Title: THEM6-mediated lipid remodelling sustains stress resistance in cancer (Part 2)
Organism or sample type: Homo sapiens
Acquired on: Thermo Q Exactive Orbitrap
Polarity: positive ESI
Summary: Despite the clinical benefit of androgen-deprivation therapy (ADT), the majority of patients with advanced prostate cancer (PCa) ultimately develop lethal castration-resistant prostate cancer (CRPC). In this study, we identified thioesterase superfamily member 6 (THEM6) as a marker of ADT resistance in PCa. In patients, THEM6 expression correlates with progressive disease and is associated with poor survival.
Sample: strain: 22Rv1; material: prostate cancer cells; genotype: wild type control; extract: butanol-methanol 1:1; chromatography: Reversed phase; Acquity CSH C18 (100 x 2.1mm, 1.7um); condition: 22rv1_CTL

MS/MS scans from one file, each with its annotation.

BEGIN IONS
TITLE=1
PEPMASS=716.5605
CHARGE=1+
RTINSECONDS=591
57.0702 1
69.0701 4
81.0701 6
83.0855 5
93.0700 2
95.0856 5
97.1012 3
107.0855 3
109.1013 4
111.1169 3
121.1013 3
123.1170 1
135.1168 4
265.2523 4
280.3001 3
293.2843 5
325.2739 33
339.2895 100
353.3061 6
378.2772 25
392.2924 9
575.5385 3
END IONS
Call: Ion C40H79NO7P+, likely [M+H]+ of C40H78NO7P; structure open. Likely class: Glycerophospholipids. Estimated probability 0.97.
Annotated peaks: 392.2924 C20H43NO4P+; 378.2772 C19H41NO4P+; 353.3061 C22H41O3+; 339.2895 C21H39O3+; 325.2739 C20H37O3+; 293.2843 C20H37O+; 95.0856 C7H11+; 83.0855 C6H11+; 81.0701 C6H9+

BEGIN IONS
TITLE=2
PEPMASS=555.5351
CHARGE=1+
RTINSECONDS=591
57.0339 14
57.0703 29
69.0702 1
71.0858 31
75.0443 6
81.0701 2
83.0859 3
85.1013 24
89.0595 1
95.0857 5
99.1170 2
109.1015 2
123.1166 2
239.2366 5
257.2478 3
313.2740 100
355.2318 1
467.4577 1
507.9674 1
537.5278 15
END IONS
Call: Composition C35H71O4+; not identified further. Estimated probability 1.00.
Annotated peaks: 313.2740 C19H37O3+; 239.2366 C16H31O+; 95.0857 C7H11+; 85.1013 C6H13+; 75.0443 C3H7O2+; 71.0858 C5H11+; 57.0703 C4H9+; 57.0339 C3H5O+

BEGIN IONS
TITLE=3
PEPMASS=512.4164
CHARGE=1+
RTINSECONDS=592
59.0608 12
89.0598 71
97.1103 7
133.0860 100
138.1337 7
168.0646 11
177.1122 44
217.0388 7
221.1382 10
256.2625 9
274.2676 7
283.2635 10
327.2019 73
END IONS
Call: Ion C26H58NO8+, likely [M+NH4]+ of C26H54O8; structure open. Estimated probability 0.93.
Annotated peaks: 327.2019 C14H31O8+ (C12H27N lost); 256.2625 C16H34NO+; 221.1382 C10H21O5+; 177.1122 C8H17O4+; 133.0860 C6H13O3+; 89.0598 C4H9O2+
Possible structures for C26H54O8 [M+NH4]+ (probability): Dodecylheptaglycol, CCCCCCCCCCCCOCCOCCOCCOCCOCCOCCOCCO (0.30); CCCCCCCCCCC(C)OCCOCCOCCOCCOCCOCCOCCO (in silico) (0.05); something else (0.65)

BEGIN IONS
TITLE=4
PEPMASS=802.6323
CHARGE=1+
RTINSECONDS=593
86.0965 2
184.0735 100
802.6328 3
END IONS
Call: Lipid PC 37:1 (C45H88NO8P, [M+H]+); chains and positions are not fixed. Estimated probability 1.00.
Annotated peaks: 802.6328 C45H89NO8P+ (precursor); 184.0735 C5H15NO4P+

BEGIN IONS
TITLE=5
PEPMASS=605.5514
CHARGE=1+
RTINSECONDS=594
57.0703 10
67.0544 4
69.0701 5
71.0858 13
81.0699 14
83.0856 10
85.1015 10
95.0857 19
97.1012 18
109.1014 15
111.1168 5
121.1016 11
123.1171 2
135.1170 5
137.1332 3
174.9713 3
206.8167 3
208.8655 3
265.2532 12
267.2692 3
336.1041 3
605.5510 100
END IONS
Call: Ion formula probably C39H73O4+. Estimated probability 0.83.
Annotated peaks: 605.5510 C39H73O4+ (precursor); 267.2692 C18H35O+; 265.2532 C18H33O+; 137.1332 C10H17+; 135.1170 C10H15+; 123.1171 C9H15+; 121.1016 C9H13+; 111.1168 C8H15+; 109.1014 C8H13+; 97.1012 C7H13+; 95.0857 C7H11+; 85.1015 C6H13+; 83.0856 C6H11+; 81.0699 C6H9+; 71.0858 C5H11+; 69.0701 C5H9+; 67.0544 C5H7+; 57.0703 C4H9+

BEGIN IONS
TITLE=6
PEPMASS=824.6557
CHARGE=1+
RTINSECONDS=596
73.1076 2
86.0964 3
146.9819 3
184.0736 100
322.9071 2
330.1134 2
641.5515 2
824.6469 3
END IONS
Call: Lipid PC O-40:4 (C48H90NO7P, [M+H]+); chains and positions are not fixed. Estimated probability 0.93.
Annotated peaks: 824.6469 C48H91NO7P+ (precursor); 184.0736 C5H15NO4P+

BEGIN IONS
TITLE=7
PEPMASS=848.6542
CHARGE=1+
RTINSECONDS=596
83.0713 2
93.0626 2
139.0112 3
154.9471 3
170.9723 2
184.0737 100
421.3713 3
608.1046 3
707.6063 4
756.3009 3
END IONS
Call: ether phosphatidylcholine; PC O-42:6; C50H90NO7P; [M+H]+.
Annotated peaks: 184.0737 C5H15NO4P+

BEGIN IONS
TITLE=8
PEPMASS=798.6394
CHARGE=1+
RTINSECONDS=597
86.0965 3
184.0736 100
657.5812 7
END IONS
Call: Ion C46H89NO7P+, likely [M+H]+ of C46H88NO7P; structure open. Estimated probability 0.99.
Annotated peaks: 657.5812 C43H77O4+ (C3H12NO3P lost); 184.0736 C5H15NO4P+

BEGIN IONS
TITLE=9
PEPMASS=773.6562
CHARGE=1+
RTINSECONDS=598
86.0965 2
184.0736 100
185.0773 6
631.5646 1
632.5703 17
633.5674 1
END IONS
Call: SM 39:1;O2, C44H89N2O6P, [M+H]+; sphingomyelin by its class-specific fragments.
Annotated peaks: 184.0736 C5H15NO4P+

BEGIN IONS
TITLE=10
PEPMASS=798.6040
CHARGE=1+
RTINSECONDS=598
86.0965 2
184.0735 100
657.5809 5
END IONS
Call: Composition C45H85NO8P+; not identified further. Estimated probability 1.00.
Annotated peaks: 657.5809 C43H77O4+ (C2H8NO4P lost); 184.0735 C5H15NO4P+

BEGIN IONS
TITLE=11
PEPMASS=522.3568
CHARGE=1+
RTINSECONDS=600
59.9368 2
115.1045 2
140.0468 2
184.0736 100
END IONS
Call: Composition C26H53NO7P+; not identified further. Likely class: Glycerophospholipids. Estimated probability 1.00.
Annotated peaks: 184.0736 C5H15NO4P+

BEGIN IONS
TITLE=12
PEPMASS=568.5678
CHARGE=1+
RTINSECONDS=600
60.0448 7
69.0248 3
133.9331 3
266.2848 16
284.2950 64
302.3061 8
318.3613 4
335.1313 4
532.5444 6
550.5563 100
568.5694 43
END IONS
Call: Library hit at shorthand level: Cer 36:0;O2 | C36H73NO3 | [M+H]+.
Annotated peaks: 568.5694 C36H74NO3+ (precursor); 550.5563 C36H72NO2+ (H2O lost); 532.5444 C36H70NO+ (2 H2O lost); 302.3061 C18H40NO2+; 284.2950 C18H38NO+; 266.2848 C18H36N+; 60.0448 C2H6NO+

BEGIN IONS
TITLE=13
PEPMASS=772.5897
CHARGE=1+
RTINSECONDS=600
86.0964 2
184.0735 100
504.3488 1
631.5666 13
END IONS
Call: Composition C43H83NO8P+; not identified further. Estimated probability 1.00.
Annotated peaks: 631.5666 C41H75O4+ (C2H8NO4P lost); 184.0735 C5H15NO4P+

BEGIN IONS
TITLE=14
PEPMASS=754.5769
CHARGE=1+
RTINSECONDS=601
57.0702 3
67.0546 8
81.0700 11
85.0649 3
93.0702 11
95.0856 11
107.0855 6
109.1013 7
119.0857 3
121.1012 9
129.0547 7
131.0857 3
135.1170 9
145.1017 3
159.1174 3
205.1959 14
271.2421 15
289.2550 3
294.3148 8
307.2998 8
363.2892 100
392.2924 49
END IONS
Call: Composition C43H81NO7P+; not identified further. Likely class: Glycerophospholipids. Estimated probability 1.00.
Annotated peaks: 392.2924 C20H43NO4P+; 363.2892 C23H39O3+; 307.2998 C21H39O+; 294.3148 C20H40N+; 271.2421 C20H31+; 205.1959 C15H25+; 135.1170 C10H15+; 129.0547 C6H9O3+; 121.1012 C9H13+; 109.1013 C8H13+; 107.0855 C8H11+; 95.0856 C7H11+; 93.0702 C7H9+; 81.0700 C6H9+; 67.0546 C5H7+

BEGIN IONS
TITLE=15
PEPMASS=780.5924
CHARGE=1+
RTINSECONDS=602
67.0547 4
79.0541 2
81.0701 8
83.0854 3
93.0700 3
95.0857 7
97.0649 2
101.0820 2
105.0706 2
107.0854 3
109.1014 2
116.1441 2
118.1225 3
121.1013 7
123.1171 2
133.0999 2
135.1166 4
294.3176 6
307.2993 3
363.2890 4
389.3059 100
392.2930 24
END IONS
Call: Composition C45H83NO7P+; not identified further. Estimated probability 1.00.
Annotated peaks: 392.2930 C20H43NO4P+; 389.3059 C25H41O3+; 135.1166 C10H15+; 121.1013 C9H13+; 95.0857 C7H11+; 81.0701 C6H9+; 67.0547 C5H7+

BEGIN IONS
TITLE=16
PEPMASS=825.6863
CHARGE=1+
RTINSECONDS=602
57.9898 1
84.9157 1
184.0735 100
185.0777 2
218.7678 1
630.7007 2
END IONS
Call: Composition C48H94N2O6P+; not identified further. Estimated probability 0.91.
Annotated peaks: 184.0735 C5H15NO4P+

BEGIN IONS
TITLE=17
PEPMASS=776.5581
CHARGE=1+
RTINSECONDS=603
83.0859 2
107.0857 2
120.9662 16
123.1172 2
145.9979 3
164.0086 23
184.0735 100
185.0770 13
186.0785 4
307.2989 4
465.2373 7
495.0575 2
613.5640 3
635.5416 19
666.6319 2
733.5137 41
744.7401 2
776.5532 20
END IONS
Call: Composition C43H80NNaO7P+; not identified further. Likely class: Glycerophospholipids. This ion alone may not settle the call. Estimated probability 0.96.
Annotated peaks: 776.5532 C43H80NNaO7P+ (precursor); 733.5137 C41H75NaO7P+ (C2H5N lost); 465.2373 C23H39NaO6P+; 164.0086 C2H8NNaO4P+

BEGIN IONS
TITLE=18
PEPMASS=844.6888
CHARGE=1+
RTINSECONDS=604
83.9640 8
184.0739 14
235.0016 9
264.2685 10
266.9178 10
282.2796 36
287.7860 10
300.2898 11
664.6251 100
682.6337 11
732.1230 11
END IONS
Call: Lipid HexCer 42:1;O4 (C48H93NO10, [M+H]+); chains and positions are not fixed. Estimated probability 0.96.
Annotated peaks: 682.6337 C42H84NO5+ (C6H10O5 lost); 664.6251 C42H82NO4+ (C6H12O6 lost); 300.2898 C18H38NO2+; 282.2796 C18H36NO+; 264.2685 C18H34N+; 184.0739 C9H12O4+•

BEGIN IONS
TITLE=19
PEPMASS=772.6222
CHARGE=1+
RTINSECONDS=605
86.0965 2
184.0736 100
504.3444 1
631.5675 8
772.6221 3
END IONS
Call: Lipid PC O-36:2 (C44H86NO7P, [M+H]+); chains and positions are not fixed. Estimated probability 0.99.
Annotated peaks: 772.6221 C44H87NO7P+ (precursor); 631.5675 C41H75O4+ (C3H12NO3P lost); 184.0736 C5H15NO4P+

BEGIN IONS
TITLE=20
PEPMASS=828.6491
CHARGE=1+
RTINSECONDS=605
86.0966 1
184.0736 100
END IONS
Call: Ion formula probably C47H91NO8P+.
Annotated peaks: 184.0736 C5H15NO4P+

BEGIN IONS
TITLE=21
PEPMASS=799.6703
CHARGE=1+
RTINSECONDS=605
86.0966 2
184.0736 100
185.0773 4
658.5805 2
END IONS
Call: Lipid SM 41:2;O2 (C46H91N2O6P, [M+H]+); chains and positions are not fixed. Estimated probability 0.99.
Annotated peaks: 184.0736 C5H15NO4P+

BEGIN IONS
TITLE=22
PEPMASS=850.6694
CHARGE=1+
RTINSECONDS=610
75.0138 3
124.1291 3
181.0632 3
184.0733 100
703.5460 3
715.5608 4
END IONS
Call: Level 3: PC O-42:5 | C50H92NO7P | [M+H]+. Sum composition; the individual chains are not resolved.
Annotated peaks: 184.0733 C5H15NO4P+

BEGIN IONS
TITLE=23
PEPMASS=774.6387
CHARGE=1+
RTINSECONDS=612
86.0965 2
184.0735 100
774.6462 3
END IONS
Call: Lipid PC O-36:1 (C44H88NO7P, [M+H]+); chains and positions are not fixed. Estimated probability 0.99.
Annotated peaks: 774.6462 C44H89NO7P+ (precursor); 184.0735 C5H15NO4P+

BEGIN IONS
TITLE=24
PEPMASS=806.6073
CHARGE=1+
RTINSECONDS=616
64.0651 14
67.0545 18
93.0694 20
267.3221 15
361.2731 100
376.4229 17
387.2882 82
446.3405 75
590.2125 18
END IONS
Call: Composition C47H85NO7P+; not identified further. Estimated probability 0.95.
Annotated peaks: 446.3405 C24H49NO4P+; 387.2882 C25H39O3+; 361.2731 C23H37O3+; 93.0694 C7H9+; 67.0545 C5H7+

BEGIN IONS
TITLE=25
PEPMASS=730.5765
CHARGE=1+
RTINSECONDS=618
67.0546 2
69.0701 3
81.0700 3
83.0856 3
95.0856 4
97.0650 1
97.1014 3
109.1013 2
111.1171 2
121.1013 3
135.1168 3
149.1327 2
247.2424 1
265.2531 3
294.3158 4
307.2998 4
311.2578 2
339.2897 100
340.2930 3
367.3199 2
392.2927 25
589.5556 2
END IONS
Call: Composition C41H81NO7P+; not identified further. Likely class: Glycerophospholipids. Estimated probability 1.00.
Annotated peaks: 392.2927 C20H43NO4P+; 339.2897 C21H39O3+
